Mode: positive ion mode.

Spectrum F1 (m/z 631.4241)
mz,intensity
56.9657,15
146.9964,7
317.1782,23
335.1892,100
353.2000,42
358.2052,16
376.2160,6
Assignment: No confident match or formula. Energy setting: 27.5.

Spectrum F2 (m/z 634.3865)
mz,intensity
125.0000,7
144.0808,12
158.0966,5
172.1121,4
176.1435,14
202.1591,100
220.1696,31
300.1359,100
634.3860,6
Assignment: Formula C35H56NO7P ([M+H]+), rings plus double bonds: 9. No structure assigned. Energy setting: 27.5.

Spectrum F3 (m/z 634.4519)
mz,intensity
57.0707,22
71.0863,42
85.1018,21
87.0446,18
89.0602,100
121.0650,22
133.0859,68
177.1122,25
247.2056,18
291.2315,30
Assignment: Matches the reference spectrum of Nonoxynol-9. Formula C33H60O10, ion [M+NH4]+, structure CCCCCCCCCc1ccc(OCCOCCOCCOCCOCCOCCOCCOCCOCCO)cc1. Energy setting: 27.5.

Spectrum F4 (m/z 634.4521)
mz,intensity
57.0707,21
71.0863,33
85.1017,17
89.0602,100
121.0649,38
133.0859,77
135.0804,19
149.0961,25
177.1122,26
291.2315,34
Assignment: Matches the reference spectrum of Nonoxynol-9. Formula C33H60O10, ion [M+NH4]+, structure CCCCCCCCCc1ccc(OCCOCCOCCOCCOCCOCCOCCOCCOCCO)cc1. Energy setting: 27.5.

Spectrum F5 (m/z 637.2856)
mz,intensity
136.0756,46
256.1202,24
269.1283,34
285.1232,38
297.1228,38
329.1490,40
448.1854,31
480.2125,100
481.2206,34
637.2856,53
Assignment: Ion C32H36F3N8O3+; neutral C32H35F3N8O3, RDBE 18; structure open. Energy setting: 27.5.

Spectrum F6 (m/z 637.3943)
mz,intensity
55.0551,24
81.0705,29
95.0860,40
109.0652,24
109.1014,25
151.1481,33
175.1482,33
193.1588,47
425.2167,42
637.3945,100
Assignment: The ion is C35H57O10+. Energy setting: 27.5.

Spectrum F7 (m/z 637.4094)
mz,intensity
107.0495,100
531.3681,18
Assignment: Unknown. Energy setting: 27.5.

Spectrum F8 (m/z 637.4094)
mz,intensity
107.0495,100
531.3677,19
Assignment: Not annotated. Energy setting: 27.5.

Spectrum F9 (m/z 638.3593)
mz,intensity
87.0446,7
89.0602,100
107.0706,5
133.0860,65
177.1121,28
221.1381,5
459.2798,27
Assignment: Ion C26H56NO16+, likely [M+NH4]+ of C26H52O16; structure open. Energy setting: 27.5.
Ranked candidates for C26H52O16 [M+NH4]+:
- OCCOCCOCCOCCOCCOCCOCCOCCOCCOCCOC1OC(CO)C(O)C(O)C1O (in silico) (0.18)
- OCCOCCOCCOCCOCCOCCOCCOCCOCCOCCOCC1OC(O)C(O)C(O)C1O (0.04)
- not listed (0.78)

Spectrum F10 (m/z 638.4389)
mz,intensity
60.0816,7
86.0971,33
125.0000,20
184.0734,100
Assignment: The ion is C32H65NO9P+. Energy setting: 27.5.

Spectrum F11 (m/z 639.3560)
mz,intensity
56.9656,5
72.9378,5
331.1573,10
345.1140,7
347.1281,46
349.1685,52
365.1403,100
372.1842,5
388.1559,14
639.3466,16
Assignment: Not annotated. Energy setting: 27.5.

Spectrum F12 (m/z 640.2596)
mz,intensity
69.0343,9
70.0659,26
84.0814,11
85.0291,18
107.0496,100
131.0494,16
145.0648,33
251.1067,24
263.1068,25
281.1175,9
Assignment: The ion is C30H42NO14+. Energy setting: 27.5.

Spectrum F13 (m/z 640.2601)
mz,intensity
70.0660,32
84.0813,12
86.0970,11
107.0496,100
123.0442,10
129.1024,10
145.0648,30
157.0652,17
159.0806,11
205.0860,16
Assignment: The ion is C30H42NO14+. Energy setting: 27.5.

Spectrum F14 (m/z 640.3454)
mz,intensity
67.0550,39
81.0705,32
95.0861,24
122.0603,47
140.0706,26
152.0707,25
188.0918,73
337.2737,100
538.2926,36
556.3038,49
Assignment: Ion C29H55NO12P+, likely [M+H]+ of C29H54NO12P; structure open. Energy setting: 27.5.
Ranked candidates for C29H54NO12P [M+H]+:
- CCCCCC=CCC=CCCCCCCCC(=O)OCC(O)COP(=O)(O)OCCNCC1(O)OCC(O)C(O)C1O (0.39)
- CCCCCC=CCC=CCCCCCCCC(=O)OC(CO)COP(=O)(O)OCCNCC1(O)OCC(O)C(O)C1O (0.27)
- Hexosyl LPE 18:2, CCCCCC=CCC=CCCCCCCCC(=O)OC(CO)COP(=O)(O)OCCNC1OC(CO)C(O)C(O)C1O (0.06)
- not listed (0.28)

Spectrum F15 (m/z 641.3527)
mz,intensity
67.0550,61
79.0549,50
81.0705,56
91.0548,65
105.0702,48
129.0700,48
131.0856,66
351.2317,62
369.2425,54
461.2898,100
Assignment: The ion is C33H53O12+. Energy setting: 27.5.

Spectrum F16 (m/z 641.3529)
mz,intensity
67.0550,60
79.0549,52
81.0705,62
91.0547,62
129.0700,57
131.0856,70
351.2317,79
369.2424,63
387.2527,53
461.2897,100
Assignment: The ion is C33H53O12+. Energy setting: 27.5.

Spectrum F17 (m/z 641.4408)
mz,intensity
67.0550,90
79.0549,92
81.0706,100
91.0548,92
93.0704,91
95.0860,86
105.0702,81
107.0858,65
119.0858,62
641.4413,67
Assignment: Level 4: C39H60O7 | [M+H]+. Energy setting: 27.5.

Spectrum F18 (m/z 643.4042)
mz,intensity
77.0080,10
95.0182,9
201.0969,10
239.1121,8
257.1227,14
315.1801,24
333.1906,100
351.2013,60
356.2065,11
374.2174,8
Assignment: Unassigned. Energy setting: 27.5.

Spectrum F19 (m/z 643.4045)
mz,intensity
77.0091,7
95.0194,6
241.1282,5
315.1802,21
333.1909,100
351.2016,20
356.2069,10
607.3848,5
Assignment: No annotation. Energy setting: 27.5.

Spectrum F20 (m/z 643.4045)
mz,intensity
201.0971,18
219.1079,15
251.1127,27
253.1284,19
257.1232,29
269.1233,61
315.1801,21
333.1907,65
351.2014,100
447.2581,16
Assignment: Unknown. Energy setting: 27.5.

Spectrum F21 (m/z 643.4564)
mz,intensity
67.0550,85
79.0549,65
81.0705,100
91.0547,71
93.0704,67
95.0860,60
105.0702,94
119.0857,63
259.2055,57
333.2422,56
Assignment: The ion is C39H63O7+. Energy setting: 27.5.

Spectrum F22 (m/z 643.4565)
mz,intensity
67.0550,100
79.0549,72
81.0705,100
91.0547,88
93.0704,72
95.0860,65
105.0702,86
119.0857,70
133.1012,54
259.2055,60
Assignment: The ion is C39H63O7+. Energy setting: 27.5.

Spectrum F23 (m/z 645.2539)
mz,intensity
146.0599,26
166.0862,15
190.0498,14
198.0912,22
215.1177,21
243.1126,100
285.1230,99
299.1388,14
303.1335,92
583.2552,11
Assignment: Ion C34H37N4O9+, likely [M+H]+ of C34H36N4O9; structure open. Energy setting: 27.5.

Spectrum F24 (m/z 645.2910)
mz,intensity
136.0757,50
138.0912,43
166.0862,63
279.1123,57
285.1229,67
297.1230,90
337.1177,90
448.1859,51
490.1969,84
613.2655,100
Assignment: Ion C35H41N4O8+, likely [M+H]+ of C35H40N4O8; structure open. Class: Tetrapyrroles and derivatives. Energy setting: 27.5.
Ranked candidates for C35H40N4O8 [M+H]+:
- C=CC1=C(C)C(Cc2[nH]c(C3c4[nH]c(Cc5[nH]c(C=O)c(C)c5CCO)c(C)c4C(=O)C3C(=O)OC)c(CCC(=O)O)c2C)NC1=O (0.43)
- not listed (0.57)

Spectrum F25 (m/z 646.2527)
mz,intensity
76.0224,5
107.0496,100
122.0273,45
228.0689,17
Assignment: Unknown. Energy setting: 27.5.

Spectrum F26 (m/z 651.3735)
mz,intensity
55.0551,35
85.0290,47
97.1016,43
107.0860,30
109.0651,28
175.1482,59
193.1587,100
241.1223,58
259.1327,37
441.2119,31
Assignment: The ion is C35H55O11+. Energy setting: 27.5.

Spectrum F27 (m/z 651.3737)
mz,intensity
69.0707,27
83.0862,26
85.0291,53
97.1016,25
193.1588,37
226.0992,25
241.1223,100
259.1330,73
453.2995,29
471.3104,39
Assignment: The ion is C35H55O11+. Energy setting: 27.5.

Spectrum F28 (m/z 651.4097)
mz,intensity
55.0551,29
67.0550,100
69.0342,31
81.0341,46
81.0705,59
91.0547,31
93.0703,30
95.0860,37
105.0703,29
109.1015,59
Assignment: The ion is C36H59O10+. Energy setting: 27.5.

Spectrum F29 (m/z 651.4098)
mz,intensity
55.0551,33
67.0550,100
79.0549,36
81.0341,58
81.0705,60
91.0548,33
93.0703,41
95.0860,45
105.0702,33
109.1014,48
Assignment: The ion is C36H59O10+. Energy setting: 27.5.

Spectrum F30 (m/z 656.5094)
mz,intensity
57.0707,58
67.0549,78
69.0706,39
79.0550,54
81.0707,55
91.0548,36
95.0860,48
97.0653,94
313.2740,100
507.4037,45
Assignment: Ion C37H70NO8+, likely [M+NH4]+ of C37H66O8; structure open. Energy setting: 27.5.
Ranked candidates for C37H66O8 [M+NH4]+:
- CCCCCCCCCCCCCCCC(=O)OCC(O)COC(=O)CC=CCC1C(O)CC(O)C1C=CC(O)CCCCC (0.08)
- Bullatalicin, CCCCCCCCCCC(O)C1CCC(C(O)CCC(O)C2CCC(CCCCCCCC(O)CC3=CC(C)OC3=O)O2)O1 (0.04)
- not listed (0.88)

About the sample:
Organism listed for the study: Cucurbita moschata
Instrument: Q Exactive
Dataset: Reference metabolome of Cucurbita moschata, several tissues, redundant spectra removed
